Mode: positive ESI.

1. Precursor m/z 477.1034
309.039:999[C17H9O6+ (loss of C5H12O6)] 363.050:766[C20H11O7+ (loss of C2H10O5)] 339.050:589[C18H11O7+ (loss of C4H10O5)] 441.081:461[C22H17O10+ (loss of 2 H2O)] 423.070:416[C22H15O9+ (loss of 3 H2O)] 405.060:360[C22H13O8+ (loss of H8O4)] 393.060:333[C21H13O8+ (loss of CH8O4)] 459.094:269[C22H19O11+ (loss of H2O)] 436.192:117 327.052:98
Interpretation: C22H21O12+; most likely C22H20O12 as [M+H]+. No structure assigned. Likely class: Anthracenes. Eluted at 7.0 min.
Candidates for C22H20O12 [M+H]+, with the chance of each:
  Cc1c(C(=O)O)c(O)cc2c1C(=O)c1c(cc(O)c(C3OC(CO)C(O)C(O)C3O)c1O)C2=O (0.30)
  other (0.70)

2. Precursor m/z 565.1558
427.102:999[C22H19O9+ (loss of C4H10O5)] 511.123:926[C26H23O11+ (loss of 3 H2O)] 409.092:904 379.081:634 391.081:569 481.114:562[C25H21O10+ (loss of CH8O4)] 529.131:363 433.093:357[C24H17O8+ (loss of C2H12O6)] 349.069:271 325.071:266[C18H13O6+]
Interpretation: C26H28O14, seen as [M+H]+. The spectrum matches Isoschaftoside, O=c1cc(-c2ccc(O)cc2)oc2c(C3OC(CO)C(O)C(O)C3O)c(O)c(C3OCC(O)C(O)C3O)c(O)c12 (MSI level 2). The isomer Schaftoside (O=c1cc(-c2ccc(O)cc2)oc2c(C3OCC(O)C(O)C3O)c(O)c(C3OC(CO)C(O)C(O)C3O)c(O)c12) fits about as well. Class: Phenylpropanoids and polyketides > Flavonoids. Eluted at 7.0 min.

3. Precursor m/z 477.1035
309.039:999[C17H9O6+ (loss of C5H12O6)] 363.050:798[C20H11O7+ (loss of C2H10O5)] 339.050:558[C18H11O7+ (loss of C4H10O5)] 423.071:468[C22H15O9+ (loss of 3 H2O)] 441.082:434[C22H17O10+ (loss of 2 H2O)] 405.060:398[C22H13O8+ (loss of H8O4)] 393.060:365[C21H13O8+ (loss of CH8O4)] 459.091:346[C22H19O11+ (loss of H2O)] 381.060:107 301.071:105[C16H13O6+ (loss of C6H8O6)]
Interpretation: C22H21O12+; most likely C22H20O12 as [M+H]+. No structure assigned. Likely class: Anthracenes. Eluted at 7.0 min.
Candidates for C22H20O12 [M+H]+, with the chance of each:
  Cc1c(C(=O)O)c(O)cc2c1C(=O)c1c(cc(O)c(C3OC(CO)C(O)C(O)C3O)c1O)C2=O (0.30)
  other (0.70)

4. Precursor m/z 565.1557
409.092:999 427.103:844[C22H19O9+ (loss of C4H10O5)] 511.124:733[C26H23O11+ (loss of 3 H2O)] 379.082:682 391.081:560 481.112:528[C25H21O10+ (loss of CH8O4)] 529.135:407[C26H25O12+ (loss of 2 H2O)] 499.122:325 325.070:323[C18H13O6+] 433.091:301[C24H17O8+ (loss of C2H12O6)]
Interpretation: C26H28O14, seen as [M+H]+. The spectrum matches Isoschaftoside, O=c1cc(-c2ccc(O)cc2)oc2c(C3OC(CO)C(O)C(O)C3O)c(O)c(C3OCC(O)C(O)C3O)c(O)c12 (MSI level 2). Ambiguous: Schaftoside (O=c1cc(-c2ccc(O)cc2)oc2c(C3OCC(O)C(O)C3O)c(O)c(C3OC(CO)C(O)C(O)C3O)c(O)c12) fits too. Belongs to Phenylpropanoids and polyketides > Flavonoids. Eluted at 7.1 min.

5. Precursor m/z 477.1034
309.039:999[C17H9O6+ (loss of C5H12O6)] 363.050:670[C20H11O7+ (loss of C2H10O5)] 339.050:472[C18H11O7+ (loss of C4H10O5)] 423.070:467 441.081:414[C22H17O10+ (loss of 2 H2O)] 459.091:303[C22H19O11+ (loss of H2O)] 405.060:281[C22H13O8+ (loss of H8O4)] 393.060:253[C21H13O8+ (loss of CH8O4)] 301.071:89[C16H13O6+ (loss of C6H8O6)] 155.010:83
Interpretation: C22H21O12+; most likely C22H20O12 as [M+H]+. No structure assigned. Likely class: Anthracenes. Eluted at 7.1 min.
Candidates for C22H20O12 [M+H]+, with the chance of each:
  Cc1c(C(=O)O)c(O)cc2c1C(=O)c1c(cc(O)c(C3OC(CO)C(O)C(O)C3O)c1O)C2=O (0.30)
  other (0.70)

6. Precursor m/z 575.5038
575.502:999[precursor] 95.086:445[C7H11+] 81.070:400[C6H9+] 57.071:247[C4H9+] 109.101:245[C8H13+] 83.086:215[C6H11+] 71.086:202[C5H11+] 67.055:173[C5H7+] 69.071:171[C5H9+] 97.101:165[C7H13+]
Interpretation: C37H67O4+; most likely C37H68O5 as [M+H-H2O]+. No structure assigned. Likely class: Glycerolipids. Eluted at 7.1 min.

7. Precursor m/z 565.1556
427.102:999[C22H19O9+ (loss of C4H10O5)] 409.091:964 511.123:722[C26H23O11+ (loss of 3 H2O)] 379.081:711 481.113:530[C25H21O10+ (loss of CH8O4)] 529.134:474[C26H25O12+ (loss of 2 H2O)] 391.081:469 433.092:354[C24H17O8+ (loss of C2H12O6)] 499.123:309[C25H23O11+ (loss of CH6O3)] 325.070:279
Interpretation: [M+H]+, C26H28O14, O=c1cc(-c2ccc(O)cc2)oc2c(C3OC(CO)C(O)C(O)C3O)c(O)c(C3OCC(O)C(O)C3O)c(O)c12, Isoschaftoside [level 2] Could also be Schaftoside (O=c1cc(-c2ccc(O)cc2)oc2c(C3OCC(O)C(O)C3O)c(O)c(C3OC(CO)C(O)C(O)C3O)c(O)c12). Compound class: Flavonoids. Eluted at 7.1 min.

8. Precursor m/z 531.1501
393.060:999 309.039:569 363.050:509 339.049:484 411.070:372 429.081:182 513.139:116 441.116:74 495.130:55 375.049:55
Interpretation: Unknown. Eluted at 7.1 min.

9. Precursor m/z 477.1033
309.039:999[C17H9O6+ (loss of C5H12O6)] 363.050:673[C20H11O7+ (loss of C2H10O5)] 339.050:512[C18H11O7+ (loss of C4H10O5)] 423.071:423[C22H15O9+ (loss of 3 H2O)] 441.082:379[C22H17O10+ (loss of 2 H2O)] 393.060:351[C21H13O8+ (loss of CH8O4)] 405.061:302[C22H13O8+ (loss of H8O4)] 459.092:270[C22H19O11+ (loss of H2O)] 357.060:105[C18H13O8+ (loss of C4H8O4)] 381.061:99[C20H13O8+ (loss of C2H8O4)]
Interpretation: C22H21O12+; most likely C22H20O12 as [M+H]+. No structure assigned. Likely class: Anthracenes. Eluted at 7.1 min.
Candidates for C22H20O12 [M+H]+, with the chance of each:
  Cc1c(C(=O)O)c(O)cc2c1C(=O)c1c(cc(O)c(C3OC(CO)C(O)C(O)C3O)c1O)C2=O (0.30)
  other (0.70)

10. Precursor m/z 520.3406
184.073:999[C5H15NO4P+] 104.107:768[C5H14NO+] 520.340:300[precursor] 502.332:88 86.097:61[C5H12N+]
Interpretation: Level 3: LPC 18:2 | C26H50NO7P | [M+H]+. Eluted at 7.1 min.

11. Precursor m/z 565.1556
427.103:999[C22H19O9+ (loss of C4H10O5)] 409.092:859 511.123:740[C26H23O11+ (loss of 3 H2O)] 379.082:576 391.081:562 481.113:489[C25H21O10+ (loss of CH8O4)] 529.134:378[C26H25O12+ (loss of 2 H2O)] 499.125:341[C25H23O11+ (loss of CH6O3)] 349.071:261 325.070:245[C18H13O6+]
Interpretation: Level 2: Isoschaftoside | C26H28O14 | [M+H]+ | O=c1cc(-c2ccc(O)cc2)oc2c(C3OC(CO)C(O)C(O)C3O)c(O)c(C3OCC(O)C(O)C3O)c(O)c12 Ambiguous: Schaftoside (O=c1cc(-c2ccc(O)cc2)oc2c(C3OCC(O)C(O)C3O)c(O)c(C3OC(CO)C(O)C(O)C3O)c(O)c12) fits too. Belongs to Flavonoids. Eluted at 7.1 min.

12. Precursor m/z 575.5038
575.503:999[precursor] 81.070:316[C6H9+] 95.086:268[C7H11+] 71.086:196[C5H11+] 67.055:174[C5H7+] 57.071:173[C4H9+] 83.086:168[C6H11+] 109.102:162[C8H13+] 69.071:132[C5H9+] 97.102:114[C7H13+]
Interpretation: C37H67O4+; most likely C37H68O5 as [M+H-H2O]+. No structure assigned. Likely class: Glycerolipids. Eluted at 7.1 min.

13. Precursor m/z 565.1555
427.102:999[C22H19O9+ (loss of C4H10O5)] 409.091:912 511.124:868[C26H23O11+ (loss of 3 H2O)] 379.081:722 481.113:585[C25H21O10+ (loss of CH8O4)] 391.080:536 433.092:402[C24H17O8+ (loss of C2H12O6)] 529.132:379 499.124:310[C25H23O11+ (loss of CH6O3)] 325.072:266[C18H13O6+]
Interpretation: Isoschaftoside, C26H28O14, [M+H]+, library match (level 2). SMILES O=c1cc(-c2ccc(O)cc2)oc2c(C3OC(CO)C(O)C(O)C3O)c(O)c(C3OCC(O)C(O)C3O)c(O)c12 The isomer Schaftoside (O=c1cc(-c2ccc(O)cc2)oc2c(C3OCC(O)C(O)C3O)c(O)c(C3OC(CO)C(O)C(O)C3O)c(O)c12) fits about as well. Belongs to Phenylpropanoids and polyketides / Flavonoids. Eluted at 7.1 min.

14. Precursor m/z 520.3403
184.073:999[C5H15NO4P+] 104.107:739[C5H14NO+] 520.340:290[precursor] 502.328:92[C26H49NO6P+ (loss of H2O)] 86.097:65[C5H12N+]
Interpretation: Level 3: LPC 18:2 | C26H50NO7P | [M+H]+. Double-bond position and branching are not determined. Eluted at 7.1 min.

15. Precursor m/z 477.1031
309.039:999[C17H9O6+ (loss of C5H12O6)] 363.049:798[C20H11O7+ (loss of C2H10O5)] 339.050:545[C18H11O7+ (loss of C4H10O5)] 441.081:529[C22H17O10+ (loss of 2 H2O)] 423.071:481[C22H15O9+ (loss of 3 H2O)] 393.060:387[C21H13O8+ (loss of CH8O4)] 405.060:372[C22H13O8+ (loss of H8O4)] 459.093:322[C22H19O11+ (loss of H2O)] 155.010:95 357.060:91[C18H13O8+ (loss of C4H8O4)]
Interpretation: Composition C22H21O12+; not identified further. Likely class: Anthracenes. Eluted at 7.1 min.

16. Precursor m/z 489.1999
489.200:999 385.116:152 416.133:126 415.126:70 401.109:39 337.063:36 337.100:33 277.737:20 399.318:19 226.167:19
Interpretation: Unassigned. Eluted at 7.1 min.

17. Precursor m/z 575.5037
575.503:999[precursor] 95.086:289[C7H11+] 81.070:284[C6H9+] 71.086:186[C5H11+] 109.102:176[C8H13+] 83.086:168[C6H11+] 57.071:164[C4H9+] 67.055:156[C5H7+] 69.071:150[C5H9+] 97.101:143[C7H13+]
Interpretation: C37H67O4+; most likely C37H68O5 as [M+H-H2O]+. No structure assigned. Likely class: Glycerolipids. Eluted at 7.1 min.

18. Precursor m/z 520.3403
184.073:999[C5H15NO4P+] 104.107:804[C5H14NO+] 520.340:315[precursor] 502.328:92[C26H49NO6P+ (loss of H2O)] 86.097:69[C5H12N+]
Interpretation: Fragments are those of a lysophosphatidylcholine. Mass fits LPC 18:2, C26H50NO7P, as [M+H]+. Eluted at 7.1 min.

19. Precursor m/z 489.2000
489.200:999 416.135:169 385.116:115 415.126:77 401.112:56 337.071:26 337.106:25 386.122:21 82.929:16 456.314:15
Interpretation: Unassigned. Eluted at 7.1 min.

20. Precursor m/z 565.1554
409.092:999 427.103:909[C22H19O9+ (loss of C4H10O5)] 511.124:724[C26H23O11+ (loss of 3 H2O)] 379.080:667 391.082:657 481.112:586[C25H21O10+ (loss of CH8O4)] 529.134:396[C26H25O12+ (loss of 2 H2O)] 349.071:337 433.091:322[C24H17O8+ (loss of C2H12O6)] 499.124:313[C25H23O11+ (loss of CH6O3)]
Interpretation: Neutral formula C26H28O14 ([M+H]+); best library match Isoschaftoside, SMILES O=c1cc(-c2ccc(O)cc2)oc2c(C3OC(CO)C(O)C(O)C3O)c(O)c(C3OCC(O)C(O)C3O)c(O)c12. Ambiguous: Schaftoside (O=c1cc(-c2ccc(O)cc2)oc2c(C3OCC(O)C(O)C3O)c(O)c(C3OC(CO)C(O)C(O)C3O)c(O)c12) fits too. Belongs to Phenylpropanoids and polyketides / Flavonoids. Eluted at 7.1 min.

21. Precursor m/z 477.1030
309.039:999[C17H9O6+ (loss of C5H12O6)] 363.050:731[C20H11O7+ (loss of C2H10O5)] 339.049:555 441.082:494[C22H17O10+ (loss of 2 H2O)] 423.071:460[C22H15O9+ (loss of 3 H2O)] 405.061:399[C22H13O8+ (loss of H8O4)] 393.060:382 459.093:292[C22H19O11+ (loss of H2O)] 357.061:103[C18H13O8+ (loss of C4H8O4)] 301.071:91[C16H13O6+ (loss of C6H8O6)]
Interpretation: C22H21O12+; most likely C22H20O12 as [M+H]+. No structure assigned. Likely class: Anthracenes. Eluted at 7.1 min.
Candidates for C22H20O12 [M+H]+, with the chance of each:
  Cc1c(C(=O)O)c(O)cc2c1C(=O)c1c(cc(O)c(C3OC(CO)C(O)C(O)C3O)c1O)C2=O (0.30)
  other (0.70)

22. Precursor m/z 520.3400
184.073:999[C5H15NO4P+] 104.107:804[C5H14NO+] 520.340:308[precursor] 502.329:105[C26H49NO6P+ (loss of H2O)] 86.097:70[C5H12N+]
Interpretation: lysophosphatidylcholine; LPC 18:2; C26H50NO7P; [M+H]+. Double-bond position and branching are not determined. Eluted at 7.1 min.

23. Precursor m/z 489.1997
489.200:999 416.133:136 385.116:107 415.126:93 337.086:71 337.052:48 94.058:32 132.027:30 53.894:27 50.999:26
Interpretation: Unknown. Eluted at 7.1 min.

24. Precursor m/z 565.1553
427.102:999[C22H19O9+ (loss of C4H10O5)] 409.092:941 511.124:737[C26H23O11+ (loss of 3 H2O)] 379.081:644 481.113:491[C25H21O10+ (loss of CH8O4)] 529.135:461[C26H25O12+ (loss of 2 H2O)] 391.081:451 499.125:323[C25H23O11+ (loss of CH6O3)] 325.070:270[C18H13O6+] 433.089:267
Interpretation: C26H28O14, seen as [M+H]+. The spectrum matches Isoschaftoside, O=c1cc(-c2ccc(O)cc2)oc2c(C3OC(CO)C(O)C(O)C3O)c(O)c(C3OCC(O)C(O)C3O)c(O)c12 (MSI level 2). Ambiguous: Schaftoside (O=c1cc(-c2ccc(O)cc2)oc2c(C3OCC(O)C(O)C3O)c(O)c(C3OC(CO)C(O)C(O)C3O)c(O)c12) fits too. Belongs to Flavonoids. Eluted at 7.1 min.

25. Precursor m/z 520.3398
184.073:999[C5H15NO4P+] 104.107:850[C5H14NO+] 520.340:299[precursor] 502.329:104[C26H49NO6P+ (loss of H2O)] 86.097:61[C5H12N+]
Interpretation: Fragments are those of a lysophosphatidylcholine. Mass fits LPC 18:2, C26H50NO7P, as [M+H]+. The chain is known only by its carbons and double bonds. Eluted at 7.1 min.

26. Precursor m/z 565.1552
409.091:999 427.103:947[C22H19O9+ (loss of C4H10O5)] 511.123:866[C26H23O11+ (loss of 3 H2O)] 481.114:661[C25H21O10+ (loss of CH8O4)] 379.082:653 391.081:626 529.133:395[C26H25O12+ (loss of 2 H2O)] 325.071:362[C18H13O6+] 433.092:340[C24H17O8+ (loss of C2H12O6)] 499.122:297[C25H23O11+ (loss of CH6O3)]
Interpretation: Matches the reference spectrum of Isoschaftoside. Formula C26H28O14, ion [M+H]+, structure O=c1cc(-c2ccc(O)cc2)oc2c(C3OC(CO)C(O)C(O)C3O)c(O)c(C3OCC(O)C(O)C3O)c(O)c12. The isomer Schaftoside (O=c1cc(-c2ccc(O)cc2)oc2c(C3OCC(O)C(O)C3O)c(O)c(C3OC(CO)C(O)C(O)C3O)c(O)c12) fits about as well. Compound class: Phenylpropanoids and polyketides / Flavonoids. Eluted at 7.1 min.

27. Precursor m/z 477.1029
309.039:999[C17H9O6+ (loss of C5H12O6)] 363.050:704[C20H11O7+ (loss of C2H10O5)] 339.050:535[C18H11O7+ (loss of C4H10O5)] 441.081:398[C22H17O10+ (loss of 2 H2O)] 423.071:389[C22H15O9+ (loss of 3 H2O)] 393.060:376[C21H13O8+ (loss of CH8O4)] 405.061:352[C22H13O8+ (loss of H8O4)] 459.092:303[C22H19O11+ (loss of H2O)] 301.070:110 381.061:105[C20H13O8+ (loss of C2H8O4)]
Interpretation: Composition C22H21O12+; not identified further. Likely class: Anthracenes. Eluted at 7.1 min.

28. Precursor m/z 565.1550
409.091:999 427.102:994[C22H19O9+ (loss of C4H10O5)] 511.124:739[C26H23O11+ (loss of 3 H2O)] 379.082:579 481.113:513[C25H21O10+ (loss of CH8O4)] 391.081:464 529.133:405[C26H25O12+ (loss of 2 H2O)] 433.091:325[C24H17O8+ (loss of C2H12O6)] 325.071:306[C18H13O6+] 349.070:305
Interpretation: C26H28O14, seen as [M+H]+. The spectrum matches Isoschaftoside, O=c1cc(-c2ccc(O)cc2)oc2c(C3OC(CO)C(O)C(O)C3O)c(O)c(C3OCC(O)C(O)C3O)c(O)c12 (MSI level 2). Ambiguous: Schaftoside (O=c1cc(-c2ccc(O)cc2)oc2c(C3OCC(O)C(O)C3O)c(O)c(C3OC(CO)C(O)C(O)C3O)c(O)c12) fits too. Class: Flavonoids. Eluted at 7.1 min.

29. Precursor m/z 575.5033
575.503:999[precursor] 81.070:317[C6H9+] 95.086:314[C7H11+] 83.086:200[C6H11+] 67.055:190[C5H7+] 57.071:170[C4H9+] 97.102:166[C7H13+] 109.101:143[C8H13+] 71.086:136[C5H11+] 69.071:109[C5H9+]
Interpretation: C37H67O4+; most likely C37H68O5 as [M+H-H2O]+. No structure assigned. Likely class: Glycerolipids. Eluted at 7.1 min.

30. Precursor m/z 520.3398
184.073:999[C5H15NO4P+] 104.107:800[C5H14NO+] 520.340:304[precursor] 502.329:101[C26H49NO6P+ (loss of H2O)] 86.097:64[C5H12N+]
Interpretation: lysophosphatidylcholine; LPC 18:2; C26H50NO7P; [M+H]+. Eluted at 7.1 min.

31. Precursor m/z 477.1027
309.039:999[C17H9O6+ (loss of C5H12O6)] 363.050:729[C20H11O7+ (loss of C2H10O5)] 339.050:517[C18H11O7+ (loss of C4H10O5)] 423.070:469[C22H15O9+ (loss of 3 H2O)] 441.082:389[C22H17O10+ (loss of 2 H2O)] 393.060:388[C21H13O8+ (loss of CH8O4)] 405.061:357[C22H13O8+ (loss of H8O4)] 459.091:306 155.011:113 357.061:98[C18H13O8+ (loss of C4H8O4)]
Interpretation: Composition C22H21O12+; not identified further. Likely class: Anthracenes. Eluted at 7.2 min.

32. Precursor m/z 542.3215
104.107:999[C5H14NO+] 483.248:883[C23H41NaO7P+ (loss of C3H9N)] 542.321:230[precursor] 146.982:143[C2H5NaO4P+] 86.097:139[C5H12N+] 337.272:46[C19H38NaO3+]
Interpretation: C26H50NNaO7P+; most likely C26H50NO7P as [M+Na]+. No structure assigned. Likely class: Glycerophospholipids. Eluted at 7.2 min.

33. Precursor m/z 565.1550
409.092:999 427.103:998[C22H19O9+ (loss of C4H10O5)] 511.124:881[C26H23O11+ (loss of 3 H2O)] 379.081:630 391.081:565 481.112:491 499.125:413[C25H23O11+ (loss of CH6O3)] 529.132:408 325.071:357[C18H13O6+] 349.070:348
Interpretation: Putatively Isoschaftoside (C26H28O14, [M+H]+): O=c1cc(-c2ccc(O)cc2)oc2c(C3OC(CO)C(O)C(O)C3O)c(O)c(C3OCC(O)C(O)C3O)c(O)c12 The spectrum does not separate it from Schaftoside (O=c1cc(-c2ccc(O)cc2)oc2c(C3OCC(O)C(O)C3O)c(O)c(C3OC(CO)C(O)C(O)C3O)c(O)c12). Class: Flavonoids. Eluted at 7.2 min.

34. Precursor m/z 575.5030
575.503:999[precursor] 81.070:328[C6H9+] 95.086:297[C7H11+] 57.071:207[C4H9+] 109.101:187[C8H13+] 97.102:180[C7H13+] 67.055:176[C5H7+] 83.086:175[C6H11+] 71.086:160[C5H11+] 123.117:108[C9H15+]
Interpretation: C37H67O4+; most likely C37H68O5 as [M+H-H2O]+. No structure assigned. Likely class: Glycerolipids. Eluted at 7.2 min.

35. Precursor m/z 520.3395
184.073:999[C5H15NO4P+] 104.107:838[C5H14NO+] 520.340:311[precursor] 502.329:98[C26H49NO6P+ (loss of H2O)] 86.097:73[C5H12N+]
Interpretation: Level 3: LPC 18:2 | C26H50NO7P | [M+H]+. The chain is known only by its carbons and double bonds. Eluted at 7.2 min.

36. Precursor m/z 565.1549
409.092:999 427.103:914[C22H19O9+ (loss of C4H10O5)] 511.123:740[C26H23O11+ (loss of 3 H2O)] 379.081:679 391.082:561 481.113:501[C25H21O10+ (loss of CH8O4)] 529.134:377[C26H25O12+ (loss of 2 H2O)] 433.089:329 499.122:296 325.068:277
Interpretation: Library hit: Isoschaftoside; C26H28O14; [M+H]+; OC1C(CO)OC(c2c(O)c(C3OCC(O)C(O)C3O)c(O)c3c(=O)cc(-c4ccc(O)cc4)oc23)C(O)C1O. Could also be Schaftoside (O=c1cc(-c2ccc(O)cc2)oc2c(C3OCC(O)C(O)C3O)c(O)c(C3OC(CO)C(O)C(O)C3O)c(O)c12). (Phenylpropanoids and polyketides / Flavonoids). Eluted at 7.2 min.

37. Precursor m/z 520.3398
184.073:999[C5H15NO4P+] 104.107:829[C5H14NO+] 520.340:310[precursor] 502.329:101[C26H49NO6P+ (loss of H2O)] 86.097:70[C5H12N+]
Interpretation: Lipid: LPC 18:2 (C26H50NO7P, [M+H]+). Eluted at 7.2 min.

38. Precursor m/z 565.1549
409.091:999 427.102:872[C22H19O9+ (loss of C4H10O5)] 511.124:782[C26H23O11+ (loss of 3 H2O)] 379.081:646 391.081:559 481.114:469[C25H21O10+ (loss of CH8O4)] 433.091:385[C24H17O8+ (loss of C2H12O6)] 499.124:369[C25H23O11+ (loss of CH6O3)] 529.135:352[C26H25O12+ (loss of 2 H2O)] 349.070:323
Interpretation: Isoschaftoside, C26H28O14, [M+H]+, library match (level 2). SMILES O=c1cc(-c2ccc(O)cc2)oc2c(C3OC(CO)C(O)C(O)C3O)c(O)c(C3OCC(O)C(O)C3O)c(O)c12 The isomer Schaftoside (O=c1cc(-c2ccc(O)cc2)oc2c(C3OCC(O)C(O)C3O)c(O)c(C3OC(CO)C(O)C(O)C3O)c(O)c12) fits about as well. Class: Phenylpropanoids and polyketides > Flavonoids. Eluted at 7.2 min.

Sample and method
Source: Erythrina herbacea
MS platform: Orbitrap Fusion
Sample: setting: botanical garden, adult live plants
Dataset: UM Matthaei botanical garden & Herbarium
Tags: Plant peptides
